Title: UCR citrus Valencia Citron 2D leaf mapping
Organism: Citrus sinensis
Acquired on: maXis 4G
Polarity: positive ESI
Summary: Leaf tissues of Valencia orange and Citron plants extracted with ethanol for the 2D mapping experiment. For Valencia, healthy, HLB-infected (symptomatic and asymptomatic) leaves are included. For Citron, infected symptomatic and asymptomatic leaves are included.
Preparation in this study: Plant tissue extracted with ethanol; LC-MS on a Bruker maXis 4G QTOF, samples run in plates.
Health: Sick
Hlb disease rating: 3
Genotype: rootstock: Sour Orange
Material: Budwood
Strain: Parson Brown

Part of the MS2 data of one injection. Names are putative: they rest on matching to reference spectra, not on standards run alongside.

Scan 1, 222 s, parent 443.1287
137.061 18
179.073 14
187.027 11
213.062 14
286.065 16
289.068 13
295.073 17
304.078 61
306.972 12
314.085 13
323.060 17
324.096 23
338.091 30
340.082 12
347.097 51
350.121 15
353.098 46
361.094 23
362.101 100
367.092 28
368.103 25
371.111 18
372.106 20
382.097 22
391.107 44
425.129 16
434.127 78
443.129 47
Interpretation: Not annotated.

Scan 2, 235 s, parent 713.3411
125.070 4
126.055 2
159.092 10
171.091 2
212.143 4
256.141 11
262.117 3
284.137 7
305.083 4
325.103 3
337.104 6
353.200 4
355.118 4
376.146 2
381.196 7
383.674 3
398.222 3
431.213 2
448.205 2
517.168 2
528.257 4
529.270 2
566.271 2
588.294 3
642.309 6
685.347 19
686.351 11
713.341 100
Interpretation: Likely formula C37H44N8O7 ([M+H]+, ion C37H45N8O7+). Class: Carboxylic acids and derivatives. Estimated probability 0.94.
Ranked candidates for C37H44N8O7 [M+H]+: CC1NC(=O)CNC(=O)CNC(=O)C(Cc2ccccc2)NC(=O)C(Cc2c[nH]c3ccccc23)NC(=O)C2CCCN2C(=O)C2CCCN2C1=O (in silico): 0.21 | something else: 0.79

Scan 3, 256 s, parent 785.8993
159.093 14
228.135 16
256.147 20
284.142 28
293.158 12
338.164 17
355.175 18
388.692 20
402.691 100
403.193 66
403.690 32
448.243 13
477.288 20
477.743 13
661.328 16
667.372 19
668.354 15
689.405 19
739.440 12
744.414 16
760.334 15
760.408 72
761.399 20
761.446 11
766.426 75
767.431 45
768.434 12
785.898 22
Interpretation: No annotation.

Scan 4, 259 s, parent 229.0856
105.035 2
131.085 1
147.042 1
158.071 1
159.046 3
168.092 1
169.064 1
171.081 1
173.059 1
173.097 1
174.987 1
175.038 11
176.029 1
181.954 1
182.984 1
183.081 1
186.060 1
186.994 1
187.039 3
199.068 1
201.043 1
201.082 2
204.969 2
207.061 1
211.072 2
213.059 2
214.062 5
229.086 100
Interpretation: Peaks explained: 187.039 C11H7O3+, 175.038 C10H7O3+, 173.059 C11H9O2+, 105.035 C7H5O+. Ion formula C14H13O3+; adduct and structure open. Estimated probability 0.99.
Ranked candidates: Seselin, CC1(C)C=Cc2c(ccc3ccc(=O)oc23)O1 as [M+H]+: 0.24 | 2,2-dimethylpyrano[2,3-b]chromen-5-one, CC1(C)C=Cc2c(oc3ccccc3c2=O)O1 as [M+H]+: 0.06 | Marmesin, CC(C)(O)C1Cc2cc3ccc(=O)oc3cc2O1 as [M+H-H2O]+: 0.05 | something else: 0.65

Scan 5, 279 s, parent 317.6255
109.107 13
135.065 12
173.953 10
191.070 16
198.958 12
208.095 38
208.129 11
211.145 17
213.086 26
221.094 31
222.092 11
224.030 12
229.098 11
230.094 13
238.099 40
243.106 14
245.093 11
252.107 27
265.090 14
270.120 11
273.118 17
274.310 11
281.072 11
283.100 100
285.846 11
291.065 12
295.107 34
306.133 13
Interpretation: No annotation.

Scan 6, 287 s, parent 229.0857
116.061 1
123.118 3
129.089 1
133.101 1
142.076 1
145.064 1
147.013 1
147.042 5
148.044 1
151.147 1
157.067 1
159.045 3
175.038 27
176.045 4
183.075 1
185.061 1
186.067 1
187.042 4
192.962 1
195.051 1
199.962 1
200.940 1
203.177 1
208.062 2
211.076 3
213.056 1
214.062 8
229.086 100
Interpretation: Likely formula C14H12O3 ([M+H]+, ion C14H13O3+). Estimated probability 0.92.
Ranked candidates for C14H12O3 [M+H]+: Seselin, CC1(C)C=Cc2c(ccc3ccc(=O)oc23)O1: 0.18 | Xanthyletin, CC1(C)C=Cc2cc3ccc(=O)oc3cc2O1: 0.11 | something else: 0.71

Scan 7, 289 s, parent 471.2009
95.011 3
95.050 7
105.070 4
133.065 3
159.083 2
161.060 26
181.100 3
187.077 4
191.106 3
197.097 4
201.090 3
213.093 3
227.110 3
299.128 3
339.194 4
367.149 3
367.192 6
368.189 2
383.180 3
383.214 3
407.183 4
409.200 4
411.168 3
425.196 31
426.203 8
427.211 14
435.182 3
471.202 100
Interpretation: Fragments: 427.211 C25H31O6+, 425.196 C25H29O6+, 161.060 C10H9O2+. Level 3: C26H30O8 | [M+H]+ | Limonin or isomer | CC1(C)OC2CC(=O)OCC23C1CC(=O)C1(C)C3CCC2(C)C(c3ccoc3)OC(=O)C3OC321. (Prenol lipids)

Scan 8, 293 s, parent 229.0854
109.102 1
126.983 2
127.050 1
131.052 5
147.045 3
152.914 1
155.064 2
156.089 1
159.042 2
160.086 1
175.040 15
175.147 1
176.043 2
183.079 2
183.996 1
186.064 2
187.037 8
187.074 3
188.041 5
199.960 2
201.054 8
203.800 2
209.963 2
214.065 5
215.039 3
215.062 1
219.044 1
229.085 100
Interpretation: Peaks explained: 201.054 C12H9O3+, 187.037 C11H7O3+, 175.040 C10H7O3+. Ion formula C14H13O3+; adduct and structure open. Class: Coumarins and derivatives. Estimated probability 0.95.

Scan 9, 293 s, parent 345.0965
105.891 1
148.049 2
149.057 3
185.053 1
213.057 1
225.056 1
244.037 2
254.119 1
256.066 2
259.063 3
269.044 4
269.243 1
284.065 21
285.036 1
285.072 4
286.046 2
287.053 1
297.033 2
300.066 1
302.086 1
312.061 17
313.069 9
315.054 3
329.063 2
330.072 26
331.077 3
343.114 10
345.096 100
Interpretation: Assigned ions: 329.063 C17H13O7+, 313.069 C17H13O6+, 287.053 C15H11O6+, 269.044 C15H9O5+, 225.056 C14H9O3+. Ion formula C18H17O7+; adduct and structure open. Class: Flavonoids. Estimated probability 1.00.

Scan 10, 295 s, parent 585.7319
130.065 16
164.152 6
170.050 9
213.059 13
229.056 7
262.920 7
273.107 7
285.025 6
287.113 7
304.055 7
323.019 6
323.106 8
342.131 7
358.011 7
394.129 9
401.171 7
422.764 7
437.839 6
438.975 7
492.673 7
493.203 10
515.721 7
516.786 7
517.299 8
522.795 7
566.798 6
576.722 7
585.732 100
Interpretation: Unknown.

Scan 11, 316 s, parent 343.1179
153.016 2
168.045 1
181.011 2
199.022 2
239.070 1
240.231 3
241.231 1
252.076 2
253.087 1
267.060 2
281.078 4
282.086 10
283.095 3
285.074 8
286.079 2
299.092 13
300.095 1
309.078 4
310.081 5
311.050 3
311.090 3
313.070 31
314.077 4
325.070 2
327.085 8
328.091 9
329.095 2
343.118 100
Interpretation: Fragment formulas: 327.085 C18H15O6+, 313.070 C17H13O6+, 309.078 C18H13O5+, 299.092 C17H15O5+, 285.074 C16H13O5+, 281.078 C17H13O4+. C19H18O6, [M+H]+: Scutellarein tetramethyl ether or an isomer (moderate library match). COc1ccc(-c2cc(=O)c3c(OC)c(OC)c(OC)cc3o2)cc1. (Flavonoids)

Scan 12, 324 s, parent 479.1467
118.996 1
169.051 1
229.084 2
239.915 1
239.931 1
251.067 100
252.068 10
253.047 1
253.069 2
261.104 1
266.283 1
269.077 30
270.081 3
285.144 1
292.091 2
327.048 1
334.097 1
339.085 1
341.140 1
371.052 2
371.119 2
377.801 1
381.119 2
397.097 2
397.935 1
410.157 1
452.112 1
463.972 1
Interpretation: Peaks explained: 269.077 C14H14NaO4+, 251.067 C14H12NaO3+. Ion formula C28H24NaO6+; adduct and structure open. Class: Coumarins and derivatives. Estimated probability 0.99.

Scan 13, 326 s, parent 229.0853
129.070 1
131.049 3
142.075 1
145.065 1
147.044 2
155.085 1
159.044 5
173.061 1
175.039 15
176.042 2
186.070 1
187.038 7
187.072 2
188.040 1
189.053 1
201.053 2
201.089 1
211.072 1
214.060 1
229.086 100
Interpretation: Main product ions: 187.038 C11H7O3+, 175.039 C10H7O3+. Ion formula C14H13O3+; adduct and structure open. Estimated probability 1.00.

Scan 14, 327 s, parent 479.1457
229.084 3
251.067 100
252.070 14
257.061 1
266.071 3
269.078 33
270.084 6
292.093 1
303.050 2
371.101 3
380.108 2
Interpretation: Fragment formulas: 269.078 C14H14NaO4+, 251.067 C14H12NaO3+. Ion formula C28H24NaO6+; adduct and structure open. Class: Coumarins and derivatives. Estimated probability 0.99.

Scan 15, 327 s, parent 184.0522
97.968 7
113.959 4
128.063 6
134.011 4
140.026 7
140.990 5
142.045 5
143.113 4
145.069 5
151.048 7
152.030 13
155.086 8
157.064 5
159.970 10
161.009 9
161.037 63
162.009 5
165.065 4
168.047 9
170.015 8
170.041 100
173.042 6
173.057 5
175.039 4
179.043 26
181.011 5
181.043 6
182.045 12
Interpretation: Unknown.

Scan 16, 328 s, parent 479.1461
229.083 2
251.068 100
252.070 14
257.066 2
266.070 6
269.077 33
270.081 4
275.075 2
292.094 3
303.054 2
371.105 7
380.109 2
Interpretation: Main product ions: 269.077 C14H14NaO4+, 251.068 C14H12NaO3+. Ion formula C28H24NaO6+; adduct and structure open. Class: Coumarins and derivatives. Estimated probability 0.99.

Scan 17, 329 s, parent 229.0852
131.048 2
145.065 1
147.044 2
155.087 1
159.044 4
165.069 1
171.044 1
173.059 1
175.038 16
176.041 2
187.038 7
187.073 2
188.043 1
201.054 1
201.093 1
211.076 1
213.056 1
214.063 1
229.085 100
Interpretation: Main product ions: 187.038 C11H7O3+, 175.038 C10H7O3+, 159.044 C10H7O2+. Ion formula C14H13O3+; adduct and structure open. Estimated probability 1.00.

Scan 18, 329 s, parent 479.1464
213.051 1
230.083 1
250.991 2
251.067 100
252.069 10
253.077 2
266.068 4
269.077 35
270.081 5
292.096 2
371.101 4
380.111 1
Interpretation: Ion formula C28H24NaO6+; adduct and structure open. Class: Coumarins and derivatives. Estimated probability 0.99.

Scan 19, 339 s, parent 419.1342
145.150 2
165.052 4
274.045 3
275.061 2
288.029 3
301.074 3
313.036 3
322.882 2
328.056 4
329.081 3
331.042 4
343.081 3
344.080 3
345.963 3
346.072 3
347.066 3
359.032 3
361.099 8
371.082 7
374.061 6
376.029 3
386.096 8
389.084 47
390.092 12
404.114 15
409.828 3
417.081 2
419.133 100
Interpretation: Main product ions: 389.084 C19H17O9+, 343.081 C18H15O7+, 331.042 C16H11O8+, 329.081 C21H13O4+. Likely formula C21H22O9 ([M+H]+, ion C21H23O9+). Class: Flavonoids. Estimated probability 0.94.
Ranked candidates for C21H22O9 [M+H]+: Natsudaidain, COc1ccc(-c2oc3c(OC)c(OC)c(OC)c(OC)c3c(=O)c2O)cc1OC: 0.06 | 8-Hydroxy-3,5,7,3',4',5'-hexamethoxyflavone, COc1cc(-c2oc3c(O)c(OC)cc(OC)c3c(=O)c2OC)cc(OC)c1OC: 0.04 | 6-Hydroxy-3,3',4',5,7,8-hexamethoxyflavone, COc1ccc(-c2oc3c(OC)c(OC)c(O)c(OC)c3c(=O)c2OC)cc1OC: 0.03 | something else: 0.87

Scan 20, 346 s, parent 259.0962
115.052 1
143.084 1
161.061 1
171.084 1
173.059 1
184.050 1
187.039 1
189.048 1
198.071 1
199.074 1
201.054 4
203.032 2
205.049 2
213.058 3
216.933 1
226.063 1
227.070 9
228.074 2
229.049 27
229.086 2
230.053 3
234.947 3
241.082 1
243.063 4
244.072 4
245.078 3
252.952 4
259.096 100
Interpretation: The precursor loses CH4O (methanol) to 227.070. Formula C15H14O4, ion [M+H]+. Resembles Xanthoxyletin (COc1c2c(cc3oc(=O)ccc13)OC(C)(C)C=C2) but not peak for peak; possibly an isomer. Compound class: Phenylpropanoids and polyketides > Coumarins and derivatives.
